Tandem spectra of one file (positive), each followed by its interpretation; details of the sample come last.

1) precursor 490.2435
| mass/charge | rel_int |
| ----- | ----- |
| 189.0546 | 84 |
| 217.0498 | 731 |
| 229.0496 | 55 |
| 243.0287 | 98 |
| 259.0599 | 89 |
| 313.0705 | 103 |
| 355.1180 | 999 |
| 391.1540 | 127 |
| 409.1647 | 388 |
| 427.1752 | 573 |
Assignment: Unknown. Elutes at 4.1 min.

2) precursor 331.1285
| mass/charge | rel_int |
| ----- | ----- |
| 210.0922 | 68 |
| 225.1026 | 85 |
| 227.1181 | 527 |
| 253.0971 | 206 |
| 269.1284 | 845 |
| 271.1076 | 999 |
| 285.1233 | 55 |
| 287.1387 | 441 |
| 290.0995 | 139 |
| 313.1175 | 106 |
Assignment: C17H19N2O5+; most likely C17H18N2O5 as [M+H]+. No structure assigned. Estimated probability 0.96. Elutes at 3.7 min.
Assigned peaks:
  313.1175 = C17H17N2O4+ (loss of H2O)
  287.1387 = C16H19N2O3+ (loss of CO2)
  285.1233 = C16H17N2O3+ (loss of CH2O2)
  271.1076 = C15H15N2O3+ (loss of C2H4O2)
  269.1284 = C16H17N2O2+ (loss of CH2O3)
  253.0971 = C15H13N2O2+ (loss of C2H6O3)
  227.1181 = C14H15N2O+ (loss of C3H4O4)
  225.1026 = C14H13N2O+ (loss of C3H6O4)
  210.0922 = C14H12NO+ (loss of C3H7NO4)

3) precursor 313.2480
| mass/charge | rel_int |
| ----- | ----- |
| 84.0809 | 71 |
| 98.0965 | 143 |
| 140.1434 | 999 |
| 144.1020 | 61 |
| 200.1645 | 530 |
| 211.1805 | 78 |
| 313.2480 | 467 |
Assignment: The ion is C17H33N2O3+. Likely class: Carboxylic acids and derivatives. Estimated probability 0.96. Elutes at 3.8 min.
Assigned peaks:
  313.2480 = C17H33N2O3+ precursor
  211.1805 = C12H23N2O+ (loss of C5H10O2)
  200.1645 = C11H22NO2+ (loss of C6H11NO)
  144.1020 = C7H14NO2+ (loss of C10H19NO)
  140.1434 = C9H18N+ (loss of C8H15NO3)
  98.0965 = C6H12N+
  84.0809 = C5H10N+

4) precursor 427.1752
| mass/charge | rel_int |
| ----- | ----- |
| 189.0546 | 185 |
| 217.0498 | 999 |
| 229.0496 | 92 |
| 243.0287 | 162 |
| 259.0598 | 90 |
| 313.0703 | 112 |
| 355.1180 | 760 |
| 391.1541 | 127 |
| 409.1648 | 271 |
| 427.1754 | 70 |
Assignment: The ion is C24H27O7+. Estimated probability 0.94. Elutes at 4.1 min.
Assigned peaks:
  427.1754 = C24H27O7+ precursor
  409.1648 = C24H25O6+ (loss of H2O)
  391.1541 = C24H23O5+ (loss of 2 H2O)
  355.1180 = C20H19O6+ (loss of C4H8O)
  313.0703 = C17H13O6+ (loss of C7H14O)
  259.0598 = C14H11O5+ (loss of C10H16O2)
  243.0287 = C13H7O5+ (loss of C11H20O2)
  229.0496 = C13H9O4+ (loss of C11H18O3)
  217.0498 = C12H9O4+
  189.0546 = C11H9O3+

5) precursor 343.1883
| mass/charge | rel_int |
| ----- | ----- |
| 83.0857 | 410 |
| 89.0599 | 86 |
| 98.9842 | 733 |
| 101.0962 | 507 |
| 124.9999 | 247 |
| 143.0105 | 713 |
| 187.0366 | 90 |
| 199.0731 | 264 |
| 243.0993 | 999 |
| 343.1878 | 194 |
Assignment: C14H32O7P+; most likely C14H31O7P as [M+H]+. No structure assigned. Likely class: Organic phosphoric acids and derivatives. Estimated probability 0.99. Elutes at 4.1 min.
Assigned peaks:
  343.1878 = C14H32O7P+ precursor
  243.0993 = C8H20O6P+ (loss of C6H12O)
  199.0731 = C6H16O5P+ (loss of C8H16O2)
  187.0366 = C4H12O6P+ (loss of C10H20O)
  143.0105 = C2H8O5P+
  124.9999 = C2H6O4P+
  101.0962 = C6H13O+
  98.9842 = H4O4P+
  89.0599 = C4H9O2+
  83.0857 = C6H11+
Structure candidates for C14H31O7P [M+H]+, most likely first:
  bis(2-butoxyethyl) 2-hydroxyethyl phosphate, CCCCOCCOP(=O)(OCCO)OCCOCCCC, p=59%
  CCCCOCCOCCOP(=O)(O)OCCOCCCC (in silico), p=5%
  none of these, p=36%

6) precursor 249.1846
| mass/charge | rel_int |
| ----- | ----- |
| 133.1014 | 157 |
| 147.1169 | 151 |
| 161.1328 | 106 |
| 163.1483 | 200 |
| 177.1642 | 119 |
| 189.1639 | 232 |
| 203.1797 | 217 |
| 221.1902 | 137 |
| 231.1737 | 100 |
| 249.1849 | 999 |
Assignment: The ion is C16H25O2+. Estimated probability 1.00. Elutes at 4.4 min.
Assigned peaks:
  249.1849 = C16H25O2+ precursor
  231.1737 = C16H23O+ (loss of H2O)
  221.1902 = C15H25O+ (loss of CO)
  203.1797 = C15H23+ (loss of CH2O2)
  189.1639 = C14H21+ (loss of C2H4O2)
  177.1642 = C13H21+ (loss of C3H4O2)
  163.1483 = C12H19+ (loss of C4H6O2)
  161.1328 = C12H17+ (loss of C4H8O2)
  147.1169 = C11H15+ (loss of C5H10O2)
  133.1014 = C10H13+ (loss of C6H12O2)

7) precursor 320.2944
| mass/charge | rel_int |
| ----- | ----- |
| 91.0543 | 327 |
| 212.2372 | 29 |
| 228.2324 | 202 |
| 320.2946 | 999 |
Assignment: The ion is C21H38NO+. Likely class: Benzene and substituted derivatives. Estimated probability 1.00. Elutes at 3.9 min.
Assigned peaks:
  320.2946 = C21H38NO+ precursor
  228.2324 = C14H30NO+ (loss of C7H8)
  212.2372 = C14H30N+ (loss of C7H8O)
  91.0543 = C7H7+
Structure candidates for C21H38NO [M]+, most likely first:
  benzyl-(2-hydroxydodecyl)-dimethylazanium, CCCCCCCCCCC(O)C[N+](C)(C)Cc1ccccc1, p=18%
  benzyl-(12-hydroxydodecyl)-dimethylazanium, C[N+](C)(CCCCCCCCCCCCO)Cc1ccccc1, p=12%
  benzyl-(11-hydroxydodecyl)-dimethylazanium, CC(O)CCCCCCCCCC[N+](C)(C)Cc1ccccc1, p=5%
  none of these, p=65%

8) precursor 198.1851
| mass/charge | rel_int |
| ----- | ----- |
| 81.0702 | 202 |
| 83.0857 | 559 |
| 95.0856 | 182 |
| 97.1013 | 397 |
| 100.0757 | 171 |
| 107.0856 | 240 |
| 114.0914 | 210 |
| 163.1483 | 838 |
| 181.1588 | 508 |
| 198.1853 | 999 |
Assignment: The ion is C12H24NO+. Estimated probability 1.00. Elutes at 3.7 min.
Assigned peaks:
  198.1853 = C12H24NO+ precursor
  181.1588 = C12H21O+ (loss of NH3)
  163.1483 = C12H19+ (loss of H2O + NH3)
  114.0914 = C6H12NO+ (loss of C6H12)
  107.0856 = C8H11+ (loss of C4H13NO)
  100.0757 = C5H10NO+ (loss of C7H14)
  97.1013 = C7H13+ (loss of C5H11NO)
  95.0856 = C7H11+ (loss of C5H13NO)
  83.0857 = C6H11+ (loss of C6H13NO)
  81.0702 = C6H9+ (loss of C6H15NO)

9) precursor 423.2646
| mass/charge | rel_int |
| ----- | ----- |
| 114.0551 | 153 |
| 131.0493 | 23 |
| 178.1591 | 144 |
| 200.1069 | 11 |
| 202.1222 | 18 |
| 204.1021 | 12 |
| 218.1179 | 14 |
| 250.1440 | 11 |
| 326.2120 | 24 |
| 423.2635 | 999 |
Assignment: The ion is C26H35N2O3+. Likely class: Carboxylic acids and derivatives. Estimated probability 0.99. Elutes at 3.9 min.
Assigned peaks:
  423.2635 = C26H35N2O3+ precursor
  326.2120 = C21H28NO2+ (loss of C5H7NO)
  250.1440 = C14H20NO3+ (loss of C12H15N)
  218.1179 = C13H16NO2+
  204.1021 = C12H14NO2+
  202.1222 = C13H16NO+
  200.1069 = C13H14NO+
  178.1591 = C12H20N+
  131.0493 = C9H7O+
  114.0551 = C5H8NO2+

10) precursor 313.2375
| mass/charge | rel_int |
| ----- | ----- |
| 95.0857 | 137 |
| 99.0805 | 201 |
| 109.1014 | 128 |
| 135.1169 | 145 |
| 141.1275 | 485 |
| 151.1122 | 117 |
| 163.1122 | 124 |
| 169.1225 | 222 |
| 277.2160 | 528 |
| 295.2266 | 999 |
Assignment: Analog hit: FA 18:2;O | [M+H]+ | delta +15.9949 | +O. Likely C18H32O4, observed as [M+H]+. The formula is firmer than the structure. Elutes at 4.2 min.
Assigned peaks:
  295.2266 = C18H31O3+ (loss of H2O)
  277.2160 = C18H29O2+ (loss of 2 H2O)
  169.1225 = C10H17O2+ (loss of C8H16O2)
  163.1122 = C11H15O+ (loss of C7H18O3)
  151.1122 = C10H15O+ (loss of C8H18O3)
  135.1169 = C10H15+ (loss of C8H18O4)
  109.1014 = C8H13+
  99.0805 = C6H11O+
  95.0857 = C7H11+

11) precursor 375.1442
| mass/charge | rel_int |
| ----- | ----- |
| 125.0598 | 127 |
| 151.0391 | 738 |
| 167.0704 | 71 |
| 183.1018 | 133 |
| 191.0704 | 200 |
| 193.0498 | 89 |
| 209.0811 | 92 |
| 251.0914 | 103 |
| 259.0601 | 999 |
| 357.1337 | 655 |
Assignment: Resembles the [M+H]+ spectrum of Octoketide 4b (Cc1cc(O)cc2c1C(=O)CC(O)(Cc1cc(=O)cc(O)o1)O2, m/z 319.0812); the precursor differs by +C4H8. Ion C20H23O7+, neutral C20H22O7. Elutes at 3.8 min.
Assigned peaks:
  357.1337 = C20H21O6+ (loss of H2O)
  259.0601 = C14H11O5+ (loss of C6H12O2)
  251.0914 = C13H15O5+ (loss of C7H8O2)
  209.0811 = C11H13O4+ (loss of C9H10O3)
  193.0498 = C10H9O4+ (loss of C10H14O3)
  191.0704 = C11H11O3+ (loss of C9H12O4)
  183.1018 = C10H15O3+ (loss of C10H8O4)
  167.0704 = C9H11O3+
  151.0391 = C8H7O3+
  125.0598 = C7H9O2+

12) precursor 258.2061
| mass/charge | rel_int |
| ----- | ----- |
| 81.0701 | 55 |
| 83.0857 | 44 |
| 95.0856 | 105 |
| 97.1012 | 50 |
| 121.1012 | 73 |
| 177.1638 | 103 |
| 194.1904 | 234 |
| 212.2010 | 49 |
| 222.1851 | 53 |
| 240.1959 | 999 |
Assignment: C14H28NO3+; most likely C14H27NO3 as [M+H]+. No structure assigned. Likely class: Fatty Acyls. Estimated probability 1.00. Elutes at 4.1 min.
Assigned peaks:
  240.1959 = C14H26NO2+ (loss of H2O)
  222.1851 = C14H24NO+ (loss of 2 H2O)
  212.2010 = C13H26NO+ (loss of CH2O2)
  194.1904 = C13H24N+ (loss of CH2O2 + H2O)
  177.1638 = C13H21+ (loss of CH7NO3)
  121.1012 = C9H13+ (loss of C5H15NO3)
  97.1012 = C7H13+ (loss of C7H15NO3)
  95.0856 = C7H11+ (loss of C7H17NO3)
  83.0857 = C6H11+ (loss of C8H17NO3)
  81.0701 = C6H9+ (loss of C8H19NO3)
Structure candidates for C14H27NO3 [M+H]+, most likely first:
  14-amino-14-oxotetradecanoic acid, NC(=O)CCCCCCCCCCCCC(=O)O (in silico), p=12%
  14-amino-7-oxotetradecanoic acid, NCCCCCCCC(=O)CCCCCC(=O)O, p=6%
  none of these, p=82%

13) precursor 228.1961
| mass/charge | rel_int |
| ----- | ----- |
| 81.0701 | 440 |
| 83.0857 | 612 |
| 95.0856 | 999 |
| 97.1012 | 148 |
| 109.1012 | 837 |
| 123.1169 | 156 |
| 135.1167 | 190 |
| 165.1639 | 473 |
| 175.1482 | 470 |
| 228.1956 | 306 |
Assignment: The ion is C13H26NO2+. Estimated probability 1.00. Elutes at 3.8 min.
Assigned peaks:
  228.1956 = C13H26NO2+ precursor
  175.1482 = C13H19+ (loss of 2 H2O + NH3)
  165.1639 = C12H21+ (loss of CH5NO2)
  135.1167 = C10H15+ (loss of C3H11NO2)
  123.1169 = C9H15+ (loss of C4H11NO2)
  109.1012 = C8H13+ (loss of C5H13NO2)
  97.1012 = C7H13+ (loss of C6H13NO2)
  95.0856 = C7H11+ (loss of C6H15NO2)
  83.0857 = C6H11+ (loss of C7H15NO2)
  81.0701 = C6H9+ (loss of C7H17NO2)

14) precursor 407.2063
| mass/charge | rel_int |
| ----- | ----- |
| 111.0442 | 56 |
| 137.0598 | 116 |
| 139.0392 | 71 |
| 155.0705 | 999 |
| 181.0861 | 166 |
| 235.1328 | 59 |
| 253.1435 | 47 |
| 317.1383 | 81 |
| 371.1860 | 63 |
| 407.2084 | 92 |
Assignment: C22H31O7+; most likely C22H30O7 as [M+H]+. No structure assigned. Estimated probability 0.87. Elutes at 4.1 min.
Assigned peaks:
  407.2084 = C22H31O7+ precursor
  371.1860 = C22H27O5+ (loss of 2 H2O)
  317.1383 = C18H21O5+ (loss of C4H10O2)
  253.1435 = C14H21O4+ (loss of C8H10O3)
  235.1328 = C14H19O3+ (loss of C8H12O4)
  181.0861 = C10H13O3+
  155.0705 = C8H11O3+
  139.0392 = C7H7O3+
  137.0598 = C8H9O2+
  111.0442 = C6H7O2+

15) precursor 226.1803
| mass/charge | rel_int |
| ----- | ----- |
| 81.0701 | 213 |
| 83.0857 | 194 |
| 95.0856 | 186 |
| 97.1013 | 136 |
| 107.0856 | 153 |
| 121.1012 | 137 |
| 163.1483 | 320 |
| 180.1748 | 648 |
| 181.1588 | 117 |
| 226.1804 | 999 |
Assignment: Level 3: related to the [M+H-H2O]+ ion of Brassylic acid, O=C(O)CCCCCCCCCCCC(=O)O, with +HN -O (-0.9840 Da). That gives C13H24NO2+. Reads as O replaced by NH (such as acid to amide). Treat the relationship as a lead only. Elutes at 3.7 min.
Assigned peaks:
  226.1804 = C13H24NO2+ precursor
  181.1588 = C12H21O+ (loss of CH3NO)
  180.1748 = C12H22N+ (loss of CH2O2)
  163.1483 = C12H19+ (loss of CH5NO2)
  121.1012 = C9H13+ (loss of C4H11NO2)
  107.0856 = C8H11+ (loss of C5H13NO2)
  97.1013 = C7H13+ (loss of C6H11NO2)
  95.0856 = C7H11+ (loss of C6H13NO2)
  83.0857 = C6H11+ (loss of C7H13NO2)
  81.0701 = C6H9+ (loss of C7H15NO2)

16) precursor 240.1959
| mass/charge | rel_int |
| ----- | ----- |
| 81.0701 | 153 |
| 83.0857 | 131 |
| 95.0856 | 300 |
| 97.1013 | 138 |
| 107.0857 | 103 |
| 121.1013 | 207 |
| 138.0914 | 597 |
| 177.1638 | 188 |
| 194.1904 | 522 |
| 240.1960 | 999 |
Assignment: The ion is C14H26NO2+. Estimated probability 1.00. Elutes at 4.1 min.
Assigned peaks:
  240.1960 = C14H26NO2+ precursor
  194.1904 = C13H24N+ (loss of CH2O2)
  177.1638 = C13H21+ (loss of CH5NO2)
  138.0914 = C8H12NO+ (loss of C6H14O)
  121.1013 = C9H13+ (loss of C5H13NO2)
  107.0857 = C8H11+ (loss of C6H15NO2)
  97.1013 = C7H13+ (loss of C7H13NO2)
  95.0856 = C7H11+ (loss of C7H15NO2)
  83.0857 = C6H11+ (loss of C8H15NO2)
  81.0701 = C6H9+ (loss of C8H17NO2)

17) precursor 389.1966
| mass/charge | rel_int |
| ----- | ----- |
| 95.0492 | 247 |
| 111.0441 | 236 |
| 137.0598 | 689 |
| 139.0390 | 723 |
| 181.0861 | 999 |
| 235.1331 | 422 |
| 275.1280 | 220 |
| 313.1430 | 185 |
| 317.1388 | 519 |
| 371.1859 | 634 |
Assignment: The ion is C22H29O6+. Estimated probability 1.00. Elutes at 4.3 min.
Assigned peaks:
  371.1859 = C22H27O5+ (loss of H2O)
  317.1388 = C18H21O5+ (loss of C4H8O)
  313.1430 = C19H21O4+ (loss of C3H8O2)
  275.1280 = C16H19O4+ (loss of C6H10O2)
  235.1331 = C14H19O3+ (loss of C8H10O3)
  181.0861 = C10H13O3+
  139.0390 = C7H7O3+
  137.0598 = C8H9O2+
  111.0441 = C6H7O2+
  95.0492 = C6H7O+

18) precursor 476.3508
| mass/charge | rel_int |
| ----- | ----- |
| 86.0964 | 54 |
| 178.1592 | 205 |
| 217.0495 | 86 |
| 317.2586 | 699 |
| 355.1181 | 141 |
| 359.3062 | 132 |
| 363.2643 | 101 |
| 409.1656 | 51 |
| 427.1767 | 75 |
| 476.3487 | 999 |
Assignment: Unassigned. Elutes at 4.1 min.

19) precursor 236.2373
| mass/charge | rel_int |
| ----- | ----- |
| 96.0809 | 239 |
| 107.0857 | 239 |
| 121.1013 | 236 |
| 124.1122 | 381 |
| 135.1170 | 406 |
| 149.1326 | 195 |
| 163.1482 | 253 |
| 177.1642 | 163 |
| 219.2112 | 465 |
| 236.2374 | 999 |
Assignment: The ion is C16H30N+. Estimated probability 0.99. Elutes at 4.2 min.
Assigned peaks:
  236.2374 = C16H30N+ precursor
  219.2112 = C16H27+ (loss of NH3)
  177.1642 = C13H21+ (loss of C3H9N)
  163.1482 = C12H19+ (loss of C4H11N)
  149.1326 = C11H17+ (loss of C5H13N)
  135.1170 = C10H15+ (loss of C6H15N)
  124.1122 = C8H14N+ (loss of C8H16)
  121.1013 = C9H13+ (loss of C7H17N)
  107.0857 = C8H11+ (loss of C8H19N)
  96.0809 = C6H10N+ (loss of C10H20)

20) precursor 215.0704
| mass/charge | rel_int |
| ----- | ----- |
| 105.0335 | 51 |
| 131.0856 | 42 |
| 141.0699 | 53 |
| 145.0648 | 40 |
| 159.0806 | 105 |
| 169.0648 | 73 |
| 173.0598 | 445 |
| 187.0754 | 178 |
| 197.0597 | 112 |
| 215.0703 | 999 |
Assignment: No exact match. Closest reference: 8-hydroxy-3-(4-oxopentyl)-3,4-dihydroisochromen-1-one, CC(=O)CCCC1Cc2cccc(O)c2C(=O)O1 ([M+H-2H2O]+ 213.0910), shifted by +1.9793 (+O -CH2). Ion formula C13H11O3+. The formula is firmer than the structure. Elutes at 3.8 min.
Assigned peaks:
  215.0703 = C13H11O3+ precursor
  197.0597 = C13H9O2+ (loss of H2O)
  187.0754 = C12H11O2+ (loss of CO)
  173.0598 = C11H9O2+ (loss of C2H2O)
  169.0648 = C12H9O+ (loss of CH2O2)
  159.0806 = C11H11O+ (loss of C2O2)
  145.0648 = C10H9O+ (loss of C3H2O2)
  141.0699 = C11H9+ (loss of C2H2O3)

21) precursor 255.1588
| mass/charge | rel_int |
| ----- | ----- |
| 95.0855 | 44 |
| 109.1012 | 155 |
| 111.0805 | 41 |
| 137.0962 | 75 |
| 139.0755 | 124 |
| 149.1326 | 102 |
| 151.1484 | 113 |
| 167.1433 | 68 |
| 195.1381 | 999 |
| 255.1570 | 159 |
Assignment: The ion is C14H23O4+. Estimated probability 0.99. Elutes at 4.2 min.
Assigned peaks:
  255.1570 = C14H23O4+ precursor
  195.1381 = C12H19O2+ (loss of C2H4O2)
  167.1433 = C11H19O+ (loss of C3H4O3)
  151.1484 = C11H19+ (loss of C3H4O4)
  149.1326 = C11H17+ (loss of C3H6O4)
  139.0755 = C8H11O2+ (loss of C6H12O2)
  137.0962 = C9H13O+ (loss of C5H10O3)
  111.0805 = C7H11O+ (loss of C7H12O3)
  109.1012 = C8H13+ (loss of C6H10O4)
  95.0855 = C7H11+ (loss of C7H12O4)

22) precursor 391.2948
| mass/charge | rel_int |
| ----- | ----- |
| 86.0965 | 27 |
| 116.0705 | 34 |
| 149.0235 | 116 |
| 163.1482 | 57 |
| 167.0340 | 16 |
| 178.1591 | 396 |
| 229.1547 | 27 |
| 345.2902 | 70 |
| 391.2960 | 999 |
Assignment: C23H39N2O3+; most likely C23H38N2O3 as [M+H]+. No structure assigned. Estimated probability 0.72. Elutes at 4.0 min.
Assigned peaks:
  391.2960 = C23H39N2O3+ precursor
  345.2902 = C22H37N2O+ (loss of CH2O2)
  229.1547 = C11H21N2O3+ (loss of C12H18)
  178.1591 = C12H20N+
  163.1482 = C12H19+
  149.0235 = C8H5O3+
  116.0705 = C5H10NO2+
  86.0965 = C5H12N+

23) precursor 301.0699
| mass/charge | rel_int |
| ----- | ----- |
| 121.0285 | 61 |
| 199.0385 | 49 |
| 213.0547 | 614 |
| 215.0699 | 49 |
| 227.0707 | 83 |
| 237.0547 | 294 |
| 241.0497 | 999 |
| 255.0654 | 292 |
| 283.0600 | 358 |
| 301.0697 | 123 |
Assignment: The ion is C16H13O6+. Estimated probability 1.00. Elutes at 4.1 min.
Assigned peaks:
  301.0697 = C16H13O6+ precursor
  283.0600 = C16H11O5+ (loss of H2O)
  255.0654 = C15H11O4+ (loss of CH2O2)
  241.0497 = C14H9O4+ (loss of C2H4O2)
  237.0547 = C15H9O3+ (loss of CH2O2 + H2O)
  227.0707 = C14H11O3+ (loss of C2H2O3)
  215.0699 = C13H11O3+ (loss of C3H2O3)
  213.0547 = C13H9O3+ (loss of C3H4O3)
  199.0385 = C12H7O3+ (loss of C4H6O3)
  121.0285 = C7H5O2+ (loss of C9H8O4)

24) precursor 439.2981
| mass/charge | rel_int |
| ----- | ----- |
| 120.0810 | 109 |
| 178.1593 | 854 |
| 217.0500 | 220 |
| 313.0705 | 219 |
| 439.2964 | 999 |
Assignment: Unknown. Elutes at 4.2 min.

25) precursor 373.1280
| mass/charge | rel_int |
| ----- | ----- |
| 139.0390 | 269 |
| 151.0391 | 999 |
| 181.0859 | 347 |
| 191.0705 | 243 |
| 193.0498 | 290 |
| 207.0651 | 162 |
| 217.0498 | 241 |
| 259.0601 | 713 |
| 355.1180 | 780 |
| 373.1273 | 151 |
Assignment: Level 3: related to the [M+H]+ ion of Octoketide 4b, Cc1cc(O)cc2c1C(=O)CC(O)(Cc1cc(=O)cc(O)o1)O2, with +C4H6 (+54.0470 Da). Formula C20H20O7, [M+H]+. The scaffold is a hypothesis. Elutes at 3.8 min.
Assigned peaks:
  373.1273 = C20H21O7+ precursor
  355.1180 = C20H19O6+ (loss of H2O)
  259.0601 = C14H11O5+ (loss of C6H10O2)
  217.0498 = C12H9O4+ (loss of C8H12O3)
  207.0651 = C11H11O4+ (loss of C9H10O3)
  193.0498 = C10H9O4+ (loss of C10H12O3)
  191.0705 = C11H11O3+ (loss of C9H10O4)
  181.0859 = C10H13O3+ (loss of C10H8O4)
  151.0391 = C8H7O3+

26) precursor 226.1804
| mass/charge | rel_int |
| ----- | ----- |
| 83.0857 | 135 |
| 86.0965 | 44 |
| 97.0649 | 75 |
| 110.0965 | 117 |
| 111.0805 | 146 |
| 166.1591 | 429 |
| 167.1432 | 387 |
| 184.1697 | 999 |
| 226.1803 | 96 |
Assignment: The ion is C13H24NO2+. Estimated probability 0.99. Elutes at 4.1 min.
Assigned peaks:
  226.1803 = C13H24NO2+ precursor
  184.1697 = C11H22NO+ (loss of C2H2O)
  167.1432 = C11H19O+ (loss of C2H5NO)
  166.1591 = C11H20N+ (loss of C2H4O2)
  111.0805 = C7H11O+ (loss of C6H13NO)
  110.0965 = C7H12N+ (loss of C6H12O2)
  97.0649 = C6H9O+ (loss of C7H15NO)
  86.0965 = C5H12N+ (loss of C8H12O2)
  83.0857 = C6H11+ (loss of C7H13NO2)

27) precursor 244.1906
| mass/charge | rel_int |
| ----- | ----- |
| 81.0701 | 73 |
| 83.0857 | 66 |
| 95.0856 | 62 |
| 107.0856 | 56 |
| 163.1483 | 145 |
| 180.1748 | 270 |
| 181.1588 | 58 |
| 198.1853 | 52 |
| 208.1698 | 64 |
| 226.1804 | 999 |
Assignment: C13H26NO3+; most likely C13H25NO3 as [M+H]+. No structure assigned. Likely class: Fatty Acyls. Estimated probability 0.99. Elutes at 3.7 min.
Assigned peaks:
  226.1804 = C13H24NO2+ (loss of H2O)
  208.1698 = C13H22NO+ (loss of 2 H2O)
  198.1853 = C12H24NO+ (loss of CH2O2)
  181.1588 = C12H21O+ (loss of CH5NO2)
  180.1748 = C12H22N+ (loss of CH2O2 + H2O)
  163.1483 = C12H19+ (loss of CH7NO3)
  107.0856 = C8H11+ (loss of C5H15NO3)
  95.0856 = C7H11+ (loss of C6H15NO3)
  83.0857 = C6H11+ (loss of C7H15NO3)
  81.0701 = C6H9+ (loss of C7H17NO3)
Structure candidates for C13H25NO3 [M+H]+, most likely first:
  13-amino-13-oxotridecanoic acid, NC(=O)CCCCCCCCCCCC(=O)O (in silico), p=21%
  none of these, p=79%

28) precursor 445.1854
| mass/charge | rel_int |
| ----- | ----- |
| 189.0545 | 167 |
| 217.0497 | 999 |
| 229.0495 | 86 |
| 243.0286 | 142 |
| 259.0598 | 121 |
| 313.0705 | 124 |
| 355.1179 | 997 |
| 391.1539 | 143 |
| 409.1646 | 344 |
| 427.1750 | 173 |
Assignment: The ion is C24H29O8+. Estimated probability 0.99. Elutes at 4.1 min.
Assigned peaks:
  427.1750 = C24H27O7+ (loss of H2O)
  409.1646 = C24H25O6+ (loss of 2 H2O)
  391.1539 = C24H23O5+ (loss of 3 H2O)
  355.1179 = C20H19O6+ (loss of C4H10O2)
  313.0705 = C17H13O6+ (loss of C7H16O2)
  259.0598 = C14H11O5+ (loss of C10H18O3)
  243.0286 = C13H7O5+
  229.0495 = C13H9O4+
  217.0497 = C12H9O4+
  189.0545 = C11H9O3+

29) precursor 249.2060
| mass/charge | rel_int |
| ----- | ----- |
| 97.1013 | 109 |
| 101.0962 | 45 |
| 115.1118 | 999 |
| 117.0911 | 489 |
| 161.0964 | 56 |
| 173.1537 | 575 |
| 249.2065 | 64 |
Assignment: C13H29O4+; most likely C13H28O4 as [M+H]+. No structure assigned. Likely class: Organooxygen compounds. Estimated probability 0.98. Elutes at 4.0 min.
Assigned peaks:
  249.2065 = C13H29O4+ precursor
  173.1537 = C10H21O2+ (loss of C3H8O2)
  117.0911 = C6H13O2+ (loss of C7H16O2)
  115.1118 = C7H15O+ (loss of C6H14O3)
  101.0962 = C6H13O+ (loss of C7H16O3)
  97.1013 = C7H13+ (loss of C6H16O4)
Structure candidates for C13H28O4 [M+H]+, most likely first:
  Tri(propylene glycol) butyl ether, CCCCOCC(C)OCC(C)OCC(C)O, p=30%
  2-[2-(2-butoxypropoxy)propoxy]propan-1-ol, CCCCOC(C)COC(C)COC(C)CO, p=8%
  1-[1-(2-butoxypropoxy)propan-2-yloxy]propan-2-ol, CCCCOC(C)COCC(C)OCC(C)O, p=4%
  none of these, p=58%

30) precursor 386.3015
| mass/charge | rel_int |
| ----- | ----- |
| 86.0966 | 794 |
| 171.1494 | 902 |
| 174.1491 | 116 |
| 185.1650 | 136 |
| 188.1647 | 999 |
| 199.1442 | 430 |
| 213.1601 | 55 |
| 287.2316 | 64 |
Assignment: C20H40N3O4+; most likely C20H39N3O4 as [M+H]+. No structure assigned. Estimated probability 0.99. Elutes at 3.8 min.
Assigned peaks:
  287.2316 = C15H31N2O3+ (loss of C5H9NO)
  213.1601 = C11H21N2O2+ (loss of C9H19NO2)
  199.1442 = C10H19N2O2+ (loss of C10H21NO2)
  188.1647 = C10H22NO2+ (loss of C10H18N2O2)
  185.1650 = C10H21N2O+
  174.1491 = C9H20NO2+
  171.1494 = C9H19N2O+
  86.0966 = C5H12N+

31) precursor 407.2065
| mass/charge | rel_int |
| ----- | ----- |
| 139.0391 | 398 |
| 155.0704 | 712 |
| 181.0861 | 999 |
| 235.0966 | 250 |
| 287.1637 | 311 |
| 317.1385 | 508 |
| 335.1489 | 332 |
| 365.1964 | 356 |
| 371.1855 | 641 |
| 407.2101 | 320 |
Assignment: C22H31O7+; most likely C22H30O7 as [M+H]+. No structure assigned. Estimated probability 0.86. Elutes at 3.8 min.
Assigned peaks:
  407.2101 = C22H31O7+ precursor
  371.1855 = C22H27O5+ (loss of 2 H2O)
  365.1964 = C20H29O6+ (loss of C2H2O)
  335.1489 = C18H23O6+ (loss of C4H8O)
  317.1385 = C18H21O5+ (loss of C4H10O2)
  287.1637 = C18H23O3+ (loss of C4H8O4)
  235.0966 = C13H15O4+ (loss of C9H16O3)
  181.0861 = C10H13O3+
  155.0704 = C8H11O3+
  139.0391 = C7H7O3+

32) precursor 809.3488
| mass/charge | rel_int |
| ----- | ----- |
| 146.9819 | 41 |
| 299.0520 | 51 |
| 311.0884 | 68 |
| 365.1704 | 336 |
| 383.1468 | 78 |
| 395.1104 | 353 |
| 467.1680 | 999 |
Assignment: No confident match or formula. Elutes at 4.1 min.

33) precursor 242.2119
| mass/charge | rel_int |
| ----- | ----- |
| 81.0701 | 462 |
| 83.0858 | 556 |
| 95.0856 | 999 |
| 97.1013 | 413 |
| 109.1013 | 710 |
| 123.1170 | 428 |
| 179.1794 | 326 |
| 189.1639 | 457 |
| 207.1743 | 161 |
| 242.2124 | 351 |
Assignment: The ion is C14H28NO2+. Estimated probability 1.00. Elutes at 4.2 min.
Assigned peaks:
  242.2124 = C14H28NO2+ precursor
  207.1743 = C14H23O+ (loss of H2O + NH3)
  189.1639 = C14H21+ (loss of 2 H2O + NH3)
  179.1794 = C13H23+ (loss of CH5NO2)
  123.1170 = C9H15+ (loss of C5H13NO2)
  109.1013 = C8H13+ (loss of C6H15NO2)
  97.1013 = C7H13+ (loss of C7H15NO2)
  95.0856 = C7H11+ (loss of C7H17NO2)
  83.0858 = C6H11+ (loss of C8H17NO2)
  81.0701 = C6H9+ (loss of C8H19NO2)

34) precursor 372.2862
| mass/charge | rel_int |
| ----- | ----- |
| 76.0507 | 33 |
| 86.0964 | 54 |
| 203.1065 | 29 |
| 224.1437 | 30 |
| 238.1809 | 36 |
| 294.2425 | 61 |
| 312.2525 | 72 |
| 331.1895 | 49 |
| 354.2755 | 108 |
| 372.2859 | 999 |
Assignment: Best ion formula, uncertain: C19H38N3O4+. Estimated probability 0.64. Elutes at 4.0 min.
Assigned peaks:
  372.2859 = C19H38N3O4+ precursor
  354.2755 = C19H36N3O3+ (loss of H2O)
  312.2525 = C18H34NO3+ (loss of CH4N2O)
  294.2425 = C18H32NO2+ (loss of CH6N2O2)
  238.1809 = C14H24NO2+ (loss of C5H14N2O2)
  203.1065 = C13H15O2+ (loss of C6H23N3O2)
  86.0964 = C5H12N+

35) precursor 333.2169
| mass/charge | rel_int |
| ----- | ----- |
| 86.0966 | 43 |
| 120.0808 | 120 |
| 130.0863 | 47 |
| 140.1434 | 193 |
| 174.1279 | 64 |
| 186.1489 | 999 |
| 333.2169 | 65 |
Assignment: C19H29N2O3+ fits the precursor and fragments; [M+H]+ of C19H28N2O3. Structure not assigned. Elutes at 3.9 min.
Assigned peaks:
  333.2169 = C19H29N2O3+ precursor
  186.1489 = C10H20NO2+ (loss of C9H9NO)
  174.1279 = C12H16N+ (loss of C7H13NO3)
  140.1434 = C9H18N+ (loss of C10H11NO3)
  130.0863 = C6H12NO2+
  120.0808 = C8H10N+
  86.0966 = C5H12N+

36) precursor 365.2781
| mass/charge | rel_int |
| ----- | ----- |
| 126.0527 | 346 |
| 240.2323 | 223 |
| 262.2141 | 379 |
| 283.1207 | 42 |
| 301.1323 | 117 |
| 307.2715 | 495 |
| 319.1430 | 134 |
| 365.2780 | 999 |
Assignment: [M+Na]+ of C19H38N2O3: Lauramidopropyl betaine, CCCCCCCCCCCC(=O)NCCC[N+](C)(C)CC(=O)[O-], or an isomer much like it. Likely class: Carboxylic acids and derivatives. Estimated probability 0.92. Elutes at 4.3 min.
Assigned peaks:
  365.2780 = C19H38N2NaO3+ precursor
  307.2715 = C17H36N2NaO+ (loss of C2H2O2)
  262.2141 = C15H29NNaO+ (loss of C4H9NO2)
  240.2323 = C15H30NO+ (loss of C4H8NNaO2)
  126.0527 = C4H9NNaO2+
Structure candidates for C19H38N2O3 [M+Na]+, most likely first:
  Lauramidopropyl betaine, CCCCCCCCCCCC(=O)NCCC[N+](C)(C)CC(=O)[O-], p=92%
  none of these, p=8%

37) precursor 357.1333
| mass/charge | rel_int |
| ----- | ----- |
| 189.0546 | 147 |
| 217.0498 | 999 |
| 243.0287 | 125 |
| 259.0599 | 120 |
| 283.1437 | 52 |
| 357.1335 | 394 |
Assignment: The ion is C20H21O6+. Estimated probability 0.97. Elutes at 3.7 min.
Assigned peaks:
  357.1335 = C20H21O6+ precursor
  259.0599 = C14H11O5+ (loss of C6H10O)
  243.0287 = C13H7O5+ (loss of C7H14O)
  217.0498 = C12H9O4+ (loss of C8H12O2)
  189.0546 = C11H9O3+ (loss of C9H12O3)
Structure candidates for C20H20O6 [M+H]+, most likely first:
  norsolorinic acid anthrone, CCCCCC(=O)c1c(O)cc2c(c1O)C(=O)c1c(O)cc(O)cc1C2, p=32%
  none of these, p=68%

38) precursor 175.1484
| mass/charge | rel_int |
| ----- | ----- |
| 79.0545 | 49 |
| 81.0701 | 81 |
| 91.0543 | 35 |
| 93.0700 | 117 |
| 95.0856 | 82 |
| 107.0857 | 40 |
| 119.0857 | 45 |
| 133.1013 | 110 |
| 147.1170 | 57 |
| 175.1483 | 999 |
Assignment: The ion is C13H19+. Estimated probability 1.00. Elutes at 4.3 min.
Assigned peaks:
  175.1483 = C13H19+ precursor
  147.1170 = C11H15+ (loss of C2H4)
  133.1013 = C10H13+ (loss of C3H6)
  119.0857 = C9H11+ (loss of C4H8)
  107.0857 = C8H11+ (loss of C5H8)
  95.0856 = C7H11+ (loss of C6H8)
  93.0700 = C7H9+ (loss of C6H10)
  91.0543 = C7H7+ (loss of C6H12)
  81.0701 = C6H9+ (loss of C7H10)
  79.0545 = C6H7+ (loss of C7H12)

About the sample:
Source: Amycolatopsis
Instrument: Q-Exactive
Study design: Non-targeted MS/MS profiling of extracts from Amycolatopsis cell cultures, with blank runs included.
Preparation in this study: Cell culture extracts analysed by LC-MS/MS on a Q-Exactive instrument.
Method: Q-Exactive LC-MS/MS
Material: cell culture extract
Dataset: Amycolatopsis Extracts
